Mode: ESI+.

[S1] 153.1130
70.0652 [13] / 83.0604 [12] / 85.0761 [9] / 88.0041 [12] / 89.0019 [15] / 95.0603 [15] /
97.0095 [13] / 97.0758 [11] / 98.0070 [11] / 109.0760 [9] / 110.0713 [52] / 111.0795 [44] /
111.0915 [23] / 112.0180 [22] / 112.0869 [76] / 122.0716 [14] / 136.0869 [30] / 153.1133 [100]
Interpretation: Ion formula C7H13N4+; adduct and structure open. (p = 0.98). Eluted at 522 s.
Peak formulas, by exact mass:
  153.1133 precursor
  136.0869 C7H10N3+
  122.0716 C6H8N3+
  112.0869 C5H10N3+
  111.0915 C6H11N2+
  110.0713 C5H8N3+
  109.0760 C6H9N2+
  97.0758 C5H9N2+
  95.0603 C5H7N2+
  85.0761 C4H9N2+
  83.0604 C4H7N2+
  70.0652 C4H8N+

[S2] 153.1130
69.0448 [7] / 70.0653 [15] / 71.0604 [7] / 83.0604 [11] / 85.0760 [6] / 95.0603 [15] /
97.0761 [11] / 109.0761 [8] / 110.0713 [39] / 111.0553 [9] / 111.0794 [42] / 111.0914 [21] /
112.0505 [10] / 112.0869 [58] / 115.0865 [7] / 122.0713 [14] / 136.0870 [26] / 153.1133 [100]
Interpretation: Ion formula C7H13N4+; adduct and structure open. (p = 0.98). Eluted at 529 s.
Peak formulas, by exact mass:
  153.1133 precursor
  136.0870 C7H10N3+
  122.0713 C6H8N3+
  112.0869 C5H10N3+
  111.0914 C6H11N2+
  110.0713 C5H8N3+
  109.0761 C6H9N2+
  97.0761 C5H9N2+
  95.0603 C5H7N2+
  85.0760 C4H9N2+
  83.0604 C4H7N2+
  71.0604 C3H7N2+
  70.0653 C4H8N+
  69.0448 C3H5N2+

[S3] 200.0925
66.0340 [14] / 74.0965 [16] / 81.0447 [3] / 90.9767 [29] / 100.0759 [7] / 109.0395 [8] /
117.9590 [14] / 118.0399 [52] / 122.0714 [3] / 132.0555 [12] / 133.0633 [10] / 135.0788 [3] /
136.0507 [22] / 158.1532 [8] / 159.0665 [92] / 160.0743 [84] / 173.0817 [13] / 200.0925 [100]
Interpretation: Ion formula C10H10N5+; adduct and structure open. (p = 0.95). Eluted at 520 s.
Peak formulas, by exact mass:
  200.0925 precursor
  173.0817 C9H9N4+
  160.0743 C8H8N4+•
  159.0665 C8H7N4+
  133.0633 C7H7N3+•
  132.0555 C7H6N3+
  118.0399 C6H4N3+
  66.0340 C4H4N+

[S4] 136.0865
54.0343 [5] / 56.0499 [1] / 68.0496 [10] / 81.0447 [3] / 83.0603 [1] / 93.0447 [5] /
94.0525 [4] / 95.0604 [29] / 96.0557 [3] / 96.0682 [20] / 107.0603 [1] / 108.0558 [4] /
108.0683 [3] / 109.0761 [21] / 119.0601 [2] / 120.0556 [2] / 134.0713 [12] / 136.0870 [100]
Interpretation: Ion formula C7H10N3+; adduct and structure open. (p = 1.00). Eluted at 517 s.
Peak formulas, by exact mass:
  136.0870 precursor
  120.0556 C6H6N3+
  119.0601 C7H7N2+
  109.0761 C6H9N2+
  108.0683 C6H8N2+•
  108.0558 C5H6N3+
  96.0557 C4H6N3+
  95.0604 C5H7N2+
  94.0525 C5H6N2+•
  93.0447 C5H5N2+
  83.0603 C4H7N2+
  81.0447 C4H5N2+
  68.0496 C4H6N+
  54.0343 C3H4N+

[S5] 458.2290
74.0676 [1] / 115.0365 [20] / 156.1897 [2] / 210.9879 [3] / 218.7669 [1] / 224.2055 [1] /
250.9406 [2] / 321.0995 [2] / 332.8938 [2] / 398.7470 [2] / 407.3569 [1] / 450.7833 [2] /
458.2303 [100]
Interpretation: No confident match or formula. Eluted at 509 s.

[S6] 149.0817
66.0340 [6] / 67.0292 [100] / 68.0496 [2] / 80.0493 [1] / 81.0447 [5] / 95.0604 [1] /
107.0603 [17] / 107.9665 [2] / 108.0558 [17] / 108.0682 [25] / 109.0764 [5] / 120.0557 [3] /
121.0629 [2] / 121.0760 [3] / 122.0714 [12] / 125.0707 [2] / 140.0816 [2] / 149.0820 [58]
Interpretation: Ion formula C7H9N4+; adduct and structure open. (p = 1.00). Eluted at 526 s.
Peak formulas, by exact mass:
  149.0820 precursor
  122.0714 C6H8N3+
  109.0764 C6H9N2+
  108.0682 C6H8N2+•
  108.0558 C5H6N3+
  107.0603 C6H7N2+
  81.0447 C4H5N2+
  67.0292 C3H3N2+
  66.0340 C4H4N+

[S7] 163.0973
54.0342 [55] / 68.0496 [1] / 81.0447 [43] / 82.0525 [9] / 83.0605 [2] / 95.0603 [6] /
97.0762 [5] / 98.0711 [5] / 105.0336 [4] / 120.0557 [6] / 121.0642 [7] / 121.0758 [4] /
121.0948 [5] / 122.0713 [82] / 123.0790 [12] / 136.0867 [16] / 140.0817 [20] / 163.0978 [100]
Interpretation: Ion formula C8H11N4+; adduct and structure open. (p = 1.00). Eluted at 511 s.
Peak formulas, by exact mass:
  163.0978 precursor
  136.0867 C7H10N3+
  123.0790 C6H9N3+•
  122.0713 C6H8N3+
  121.0758 C7H9N2+
  120.0557 C6H6N3+
  98.0711 C4H8N3+
  97.0762 C5H9N2+
  95.0603 C5H7N2+
  81.0447 C4H5N2+
  54.0342 C3H4N+

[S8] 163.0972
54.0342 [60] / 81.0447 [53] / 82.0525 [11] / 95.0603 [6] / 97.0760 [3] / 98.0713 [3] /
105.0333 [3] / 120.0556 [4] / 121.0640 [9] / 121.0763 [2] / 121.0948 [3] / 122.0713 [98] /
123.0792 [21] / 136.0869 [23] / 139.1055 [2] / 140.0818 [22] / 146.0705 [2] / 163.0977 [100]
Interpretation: Ion formula C8H11N4+; adduct and structure open. (p = 1.00). Eluted at 517 s.
Peak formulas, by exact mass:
  163.0977 precursor
  136.0869 C7H10N3+
  123.0792 C6H9N3+•
  122.0713 C6H8N3+
  120.0556 C6H6N3+
  95.0603 C5H7N2+
  81.0447 C4H5N2+
  54.0342 C3H4N+

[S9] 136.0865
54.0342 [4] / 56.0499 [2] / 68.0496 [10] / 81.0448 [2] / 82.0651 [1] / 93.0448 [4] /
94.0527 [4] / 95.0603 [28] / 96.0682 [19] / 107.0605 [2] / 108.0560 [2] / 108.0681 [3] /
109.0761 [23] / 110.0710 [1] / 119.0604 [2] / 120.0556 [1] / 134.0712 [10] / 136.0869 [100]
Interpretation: Ion formula C7H10N3+; adduct and structure open. (p = 1.00). Eluted at 529 s.
Peak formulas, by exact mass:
  136.0869 precursor
  120.0556 C6H6N3+
  119.0604 C7H7N2+
  110.0710 C5H8N3+
  109.0761 C6H9N2+
  108.0681 C6H8N2+•
  108.0560 C5H6N3+
  107.0605 C6H7N2+
  95.0603 C5H7N2+
  94.0527 C5H6N2+•
  93.0448 C5H5N2+
  82.0651 C5H8N+
  81.0448 C4H5N2+
  68.0496 C4H6N+
  56.0499 C3H6N+
  54.0342 C3H4N+

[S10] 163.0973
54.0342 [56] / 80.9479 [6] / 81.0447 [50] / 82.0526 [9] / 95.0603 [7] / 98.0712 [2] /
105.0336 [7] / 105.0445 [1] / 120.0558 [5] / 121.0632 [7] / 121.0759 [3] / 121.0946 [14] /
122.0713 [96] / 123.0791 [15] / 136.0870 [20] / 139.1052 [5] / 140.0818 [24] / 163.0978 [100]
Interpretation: Ion formula C8H11N4+; adduct and structure open. (p = 1.00). Eluted at 505 s.
Peak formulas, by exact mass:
  163.0978 precursor
  136.0870 C7H10N3+
  123.0791 C6H9N3+•
  122.0713 C6H8N3+
  120.0558 C6H6N3+
  95.0603 C5H7N2+
  81.0447 C4H5N2+
  54.0342 C3H4N+

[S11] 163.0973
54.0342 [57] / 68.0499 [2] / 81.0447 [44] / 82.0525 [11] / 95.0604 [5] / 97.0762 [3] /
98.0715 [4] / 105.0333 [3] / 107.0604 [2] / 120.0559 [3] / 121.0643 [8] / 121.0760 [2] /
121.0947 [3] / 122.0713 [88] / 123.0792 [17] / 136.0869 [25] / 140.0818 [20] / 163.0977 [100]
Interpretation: Ion formula C8H11N4+; adduct and structure open. (p = 1.00). Eluted at 522 s.
Peak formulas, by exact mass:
  163.0977 precursor
  136.0869 C7H10N3+
  123.0792 C6H9N3+•
  122.0713 C6H8N3+
  98.0715 C4H8N3+
  95.0604 C5H7N2+
  81.0447 C4H5N2+
  54.0342 C3H4N+

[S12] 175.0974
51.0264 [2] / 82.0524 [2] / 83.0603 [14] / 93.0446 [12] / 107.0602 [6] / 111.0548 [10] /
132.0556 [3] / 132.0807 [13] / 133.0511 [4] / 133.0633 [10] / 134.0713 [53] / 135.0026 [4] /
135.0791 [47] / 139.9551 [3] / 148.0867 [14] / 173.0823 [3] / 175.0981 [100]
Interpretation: Ion formula C9H11N4+; adduct and structure open. (p = 1.00). Eluted at 504 s.
Peak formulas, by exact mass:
  175.0981 precursor
  148.0867 C8H10N3+
  135.0791 C7H9N3+•
  134.0713 C7H8N3+
  133.0633 C7H7N3+•
  133.0511 C6H5N4+
  132.0556 C7H6N3+
  107.0602 C6H7N2+
  93.0446 C5H5N2+
  83.0603 C4H7N2+

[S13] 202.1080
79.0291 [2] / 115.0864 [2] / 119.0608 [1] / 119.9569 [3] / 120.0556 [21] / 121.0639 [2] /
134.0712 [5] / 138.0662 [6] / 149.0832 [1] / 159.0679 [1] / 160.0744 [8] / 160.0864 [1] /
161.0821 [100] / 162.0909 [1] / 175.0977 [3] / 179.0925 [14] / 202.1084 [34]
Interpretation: Ion formula C10H12N5+; adduct and structure open. (p = 0.99). Eluted at 511 s.
Peak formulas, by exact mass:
  202.1084 precursor
  161.0821 C8H9N4+
  134.0712 C7H8N3+
  120.0556 C6H6N3+

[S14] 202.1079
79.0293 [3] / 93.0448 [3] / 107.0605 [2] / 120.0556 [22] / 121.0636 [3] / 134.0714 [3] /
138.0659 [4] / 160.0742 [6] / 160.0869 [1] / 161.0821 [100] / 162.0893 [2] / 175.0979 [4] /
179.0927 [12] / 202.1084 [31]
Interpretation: Ion formula C10H12N5+; adduct and structure open. (p = 0.99). Eluted at 526 s.
Peak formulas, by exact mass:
  202.1084 precursor
  161.0821 C8H9N4+
  120.0556 C6H6N3+

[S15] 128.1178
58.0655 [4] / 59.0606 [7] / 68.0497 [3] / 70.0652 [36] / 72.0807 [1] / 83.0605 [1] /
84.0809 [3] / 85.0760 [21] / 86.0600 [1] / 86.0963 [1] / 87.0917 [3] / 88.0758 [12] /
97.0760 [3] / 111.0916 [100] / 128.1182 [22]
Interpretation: Ion formula C6H14N3+; adduct and structure open. (p = 1.00). Eluted at 522 s.
Possible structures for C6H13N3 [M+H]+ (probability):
  2-(2-methyl-4,5-dihydroimidazol-1-yl)ethanamine, CC1=NCCN1CCN, p=0.23
  (2-methyl-1,4,5,6-tetrahydropyrimidin-6-yl)methanamine, CC1=NCCC(CN)N1, p=0.12
  none of these, p=0.65
Peak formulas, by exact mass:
  128.1182 precursor
  111.0916 C6H11N2+
  85.0760 C4H9N2+
  70.0652 C4H8N+
  59.0606 C2H7N2+

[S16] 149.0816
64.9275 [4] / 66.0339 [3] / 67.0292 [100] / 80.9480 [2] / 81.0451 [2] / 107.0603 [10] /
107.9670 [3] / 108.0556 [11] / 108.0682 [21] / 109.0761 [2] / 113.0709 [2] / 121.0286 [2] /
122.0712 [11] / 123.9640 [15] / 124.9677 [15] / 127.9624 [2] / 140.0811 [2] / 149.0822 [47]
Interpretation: Ion formula C7H9N4+; adduct and structure open. (p = 1.00). Eluted at 499 s.
Peak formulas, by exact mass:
  149.0822 precursor
  122.0712 C6H8N3+
  108.0682 C6H8N2+•
  108.0556 C5H6N3+
  107.0603 C6H7N2+
  67.0292 C3H3N2+

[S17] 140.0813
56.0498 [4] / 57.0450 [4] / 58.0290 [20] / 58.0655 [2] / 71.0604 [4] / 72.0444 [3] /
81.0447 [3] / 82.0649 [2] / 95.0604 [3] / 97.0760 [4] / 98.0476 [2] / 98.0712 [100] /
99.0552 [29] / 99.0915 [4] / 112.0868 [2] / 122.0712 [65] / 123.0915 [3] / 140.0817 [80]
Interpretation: Ion formula C6H10N3O+; adduct and structure open. (p = 0.99). Eluted at 529 s.
Peak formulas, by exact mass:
  140.0817 precursor
  122.0712 C6H8N3+
  99.0552 C4H7N2O+
  98.0712 C4H8N3+
  97.0760 C5H9N2+
  58.0290 C2H4NO+
  57.0450 C2H5N2+

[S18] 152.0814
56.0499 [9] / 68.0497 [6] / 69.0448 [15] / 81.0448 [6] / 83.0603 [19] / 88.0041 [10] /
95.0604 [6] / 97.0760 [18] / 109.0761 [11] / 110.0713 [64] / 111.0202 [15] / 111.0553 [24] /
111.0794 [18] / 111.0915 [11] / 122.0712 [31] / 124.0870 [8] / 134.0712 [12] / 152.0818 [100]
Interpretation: Ion formula C7H10N3O+; adduct and structure open. (p = 0.94). Eluted at 526 s.
Peak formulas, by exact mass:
  152.0818 precursor
  134.0712 C7H8N3+
  124.0870 C6H10N3+
  122.0712 C6H8N3+
  111.0553 C5H7N2O+
  110.0713 C5H8N3+
  109.0761 C6H9N2+
  97.0760 C5H9N2+
  95.0604 C5H7N2+
  83.0603 C4H7N2+
  81.0448 C4H5N2+
  69.0448 C3H5N2+
  68.0497 C4H6N+
  56.0499 C3H6N+

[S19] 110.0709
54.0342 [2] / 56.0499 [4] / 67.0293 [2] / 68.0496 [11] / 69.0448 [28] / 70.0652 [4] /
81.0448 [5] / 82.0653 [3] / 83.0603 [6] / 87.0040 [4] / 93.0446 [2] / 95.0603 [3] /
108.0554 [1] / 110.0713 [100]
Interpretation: Ion formula C5H8N3+; adduct and structure open. (p = 1.00). Eluted at 519 s.
Peak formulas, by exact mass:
  110.0713 precursor
  93.0446 C5H5N2+
  83.0603 C4H7N2+
  81.0448 C4H5N2+
  70.0652 C4H8N+
  69.0448 C3H5N2+
  68.0496 C4H6N+
  67.0293 C3H3N2+
  56.0499 C3H6N+
  54.0342 C3H4N+

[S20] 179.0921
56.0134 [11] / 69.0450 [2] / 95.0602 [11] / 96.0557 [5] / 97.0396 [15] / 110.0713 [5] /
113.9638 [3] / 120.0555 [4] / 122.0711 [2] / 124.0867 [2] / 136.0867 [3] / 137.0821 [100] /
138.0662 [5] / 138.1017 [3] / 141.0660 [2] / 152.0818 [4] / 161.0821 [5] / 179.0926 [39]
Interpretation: Ion formula probably C8H11N4O+. (p = 0.80). Eluted at 525 s.
Peak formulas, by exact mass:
  179.0926 precursor
  161.0821 C8H9N4+
  152.0818 C7H10N3O+
  138.0662 C6H8N3O+
  137.0821 C6H9N4+
  120.0555 C6H6N3+
  110.0713 C5H8N3+
  97.0396 C4H5N2O+
  96.0557 C4H6N3+
  95.0602 C5H7N2+
  56.0134 C2H2NO+

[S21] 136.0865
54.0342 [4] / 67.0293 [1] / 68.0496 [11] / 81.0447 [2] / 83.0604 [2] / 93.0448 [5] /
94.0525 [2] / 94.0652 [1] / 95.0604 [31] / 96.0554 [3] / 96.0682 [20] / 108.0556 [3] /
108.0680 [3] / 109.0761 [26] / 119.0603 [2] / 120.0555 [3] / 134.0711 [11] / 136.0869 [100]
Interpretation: Ion formula C7H10N3+; adduct and structure open. (p = 1.00). Eluted at 511 s.
Peak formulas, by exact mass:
  136.0869 precursor
  120.0555 C6H6N3+
  119.0603 C7H7N2+
  109.0761 C6H9N2+
  108.0556 C5H6N3+
  96.0554 C4H6N3+
  95.0604 C5H7N2+
  93.0448 C5H5N2+
  83.0604 C4H7N2+
  81.0447 C4H5N2+
  68.0496 C4H6N+
  54.0342 C3H4N+

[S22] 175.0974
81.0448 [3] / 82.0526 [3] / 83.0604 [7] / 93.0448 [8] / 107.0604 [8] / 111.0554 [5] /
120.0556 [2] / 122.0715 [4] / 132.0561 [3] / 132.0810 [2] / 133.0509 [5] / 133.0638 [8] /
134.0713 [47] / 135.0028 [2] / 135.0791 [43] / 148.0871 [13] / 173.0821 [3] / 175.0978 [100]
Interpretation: Ion formula C9H11N4+; adduct and structure open. (p = 1.00). Eluted at 521 s.
Peak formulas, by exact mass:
  175.0978 precursor
  148.0871 C8H10N3+
  135.0791 C7H9N3+•
  134.0713 C7H8N3+
  133.0638 C7H7N3+•
  133.0509 C6H5N4+
  132.0561 C7H6N3+
  122.0715 C6H8N3+
  120.0556 C6H6N3+
  107.0604 C6H7N2+
  93.0448 C5H5N2+
  83.0604 C4H7N2+
  81.0448 C4H5N2+

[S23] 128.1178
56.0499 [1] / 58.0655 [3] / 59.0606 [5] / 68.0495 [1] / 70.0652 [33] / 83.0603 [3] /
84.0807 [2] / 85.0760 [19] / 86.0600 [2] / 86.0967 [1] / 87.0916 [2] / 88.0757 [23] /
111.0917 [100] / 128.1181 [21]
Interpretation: Ion formula C6H14N3+; adduct and structure open. (p = 1.00). Eluted at 510 s.
Possible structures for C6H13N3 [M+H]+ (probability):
  2-(2-methyl-4,5-dihydroimidazol-1-yl)ethanamine, CC1=NCCN1CCN, p=0.10
  none of these, p=0.90
Peak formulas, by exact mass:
  128.1181 precursor
  111.0917 C6H11N2+
  85.0760 C4H9N2+
  70.0652 C4H8N+
  59.0606 C2H7N2+

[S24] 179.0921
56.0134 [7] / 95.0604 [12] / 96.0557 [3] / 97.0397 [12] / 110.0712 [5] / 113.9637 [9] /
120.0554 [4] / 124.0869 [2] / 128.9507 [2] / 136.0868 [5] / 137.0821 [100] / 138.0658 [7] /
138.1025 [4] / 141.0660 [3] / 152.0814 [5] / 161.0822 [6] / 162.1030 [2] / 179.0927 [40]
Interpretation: Ion formula probably C8H11N4O+. (p = 0.80). Eluted at 519 s.
Peak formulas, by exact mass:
  179.0927 precursor
  161.0822 C8H9N4+
  152.0814 C7H10N3O+
  138.0658 C6H8N3O+
  137.0821 C6H9N4+
  136.0868 C7H10N3+
  120.0554 C6H6N3+
  110.0712 C5H8N3+
  97.0397 C4H5N2O+
  95.0604 C5H7N2+
  56.0134 C2H2NO+

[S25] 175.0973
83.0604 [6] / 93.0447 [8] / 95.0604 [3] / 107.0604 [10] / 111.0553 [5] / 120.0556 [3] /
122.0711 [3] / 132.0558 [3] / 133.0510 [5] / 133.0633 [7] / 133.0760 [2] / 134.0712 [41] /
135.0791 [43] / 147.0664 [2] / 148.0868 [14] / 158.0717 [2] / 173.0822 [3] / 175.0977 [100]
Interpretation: Ion formula C9H11N4+; adduct and structure open. (p = 0.97). Eluted at 527 s.
Peak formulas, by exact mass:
  175.0977 precursor
  158.0717 C9H8N3+
  148.0868 C8H10N3+
  147.0664 C7H7N4+
  135.0791 C7H9N3+•
  134.0712 C7H8N3+
  133.0760 C8H9N2+
  133.0633 C7H7N3+•
  133.0510 C6H5N4+
  132.0558 C7H6N3+
  122.0711 C6H8N3+
  120.0556 C6H6N3+
  107.0604 C6H7N2+
  95.0604 C5H7N2+
  93.0447 C5H5N2+
  83.0604 C4H7N2+

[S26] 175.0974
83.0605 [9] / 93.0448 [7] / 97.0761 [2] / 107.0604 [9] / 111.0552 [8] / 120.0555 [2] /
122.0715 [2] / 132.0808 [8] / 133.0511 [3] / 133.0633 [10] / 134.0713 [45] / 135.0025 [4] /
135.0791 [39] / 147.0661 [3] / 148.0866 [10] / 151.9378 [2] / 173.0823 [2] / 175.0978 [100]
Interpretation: Ion formula C9H11N4+; adduct and structure open. (p = 1.00). Eluted at 510 s.
Peak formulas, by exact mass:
  175.0978 precursor
  148.0866 C8H10N3+
  147.0661 C7H7N4+
  135.0791 C7H9N3+•
  134.0713 C7H8N3+
  133.0633 C7H7N3+•
  133.0511 C6H5N4+
  122.0715 C6H8N3+
  120.0555 C6H6N3+
  107.0604 C6H7N2+
  97.0761 C5H9N2+
  93.0448 C5H5N2+
  83.0605 C4H7N2+

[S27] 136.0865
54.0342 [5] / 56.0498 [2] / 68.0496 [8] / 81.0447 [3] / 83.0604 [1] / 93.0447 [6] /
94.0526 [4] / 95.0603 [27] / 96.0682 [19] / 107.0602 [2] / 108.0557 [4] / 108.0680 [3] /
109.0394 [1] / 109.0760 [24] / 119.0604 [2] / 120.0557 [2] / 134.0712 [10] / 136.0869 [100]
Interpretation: Ion formula C7H10N3+; adduct and structure open. (p = 1.00). Eluted at 523 s.
Peak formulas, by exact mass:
  136.0869 precursor
  120.0557 C6H6N3+
  119.0604 C7H7N2+
  109.0760 C6H9N2+
  108.0557 C5H6N3+
  107.0602 C6H7N2+
  95.0603 C5H7N2+
  94.0526 C5H6N2+•
  93.0447 C5H5N2+
  83.0604 C4H7N2+
  81.0447 C4H5N2+
  68.0496 C4H6N+
  56.0498 C3H6N+
  54.0342 C3H4N+

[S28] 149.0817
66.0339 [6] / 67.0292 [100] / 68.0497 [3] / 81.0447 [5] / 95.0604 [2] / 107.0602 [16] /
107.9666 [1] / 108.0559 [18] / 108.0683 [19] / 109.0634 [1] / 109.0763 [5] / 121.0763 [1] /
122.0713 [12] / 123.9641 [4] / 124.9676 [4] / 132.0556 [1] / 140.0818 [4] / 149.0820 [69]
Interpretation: Ion formula C7H9N4+; adduct and structure open. (p = 1.00). Eluted at 509 s.
Peak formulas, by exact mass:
  149.0820 precursor
  122.0713 C6H8N3+
  109.0763 C6H9N2+
  108.0683 C6H8N2+•
  108.0559 C5H6N3+
  107.0602 C6H7N2+
  81.0447 C4H5N2+
  67.0292 C3H3N2+
  66.0339 C4H4N+

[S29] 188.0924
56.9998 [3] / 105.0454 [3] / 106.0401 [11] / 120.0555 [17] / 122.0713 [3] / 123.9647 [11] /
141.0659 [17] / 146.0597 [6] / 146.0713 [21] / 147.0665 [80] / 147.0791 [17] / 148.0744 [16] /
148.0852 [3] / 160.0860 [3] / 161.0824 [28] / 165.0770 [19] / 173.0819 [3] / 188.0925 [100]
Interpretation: Ion formula C9H10N5+; adduct and structure open. (p = 0.99). Eluted at 528 s.
Peak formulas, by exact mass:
  188.0925 precursor
  161.0824 C8H9N4+
  148.0744 C7H8N4+•
  147.0791 C8H9N3+•
  147.0665 C7H7N4+
  146.0713 C8H8N3+
  120.0555 C6H6N3+
  106.0401 C5H4N3+

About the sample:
Source: Panthera tigris
Instrument: Q Exactive
Sample: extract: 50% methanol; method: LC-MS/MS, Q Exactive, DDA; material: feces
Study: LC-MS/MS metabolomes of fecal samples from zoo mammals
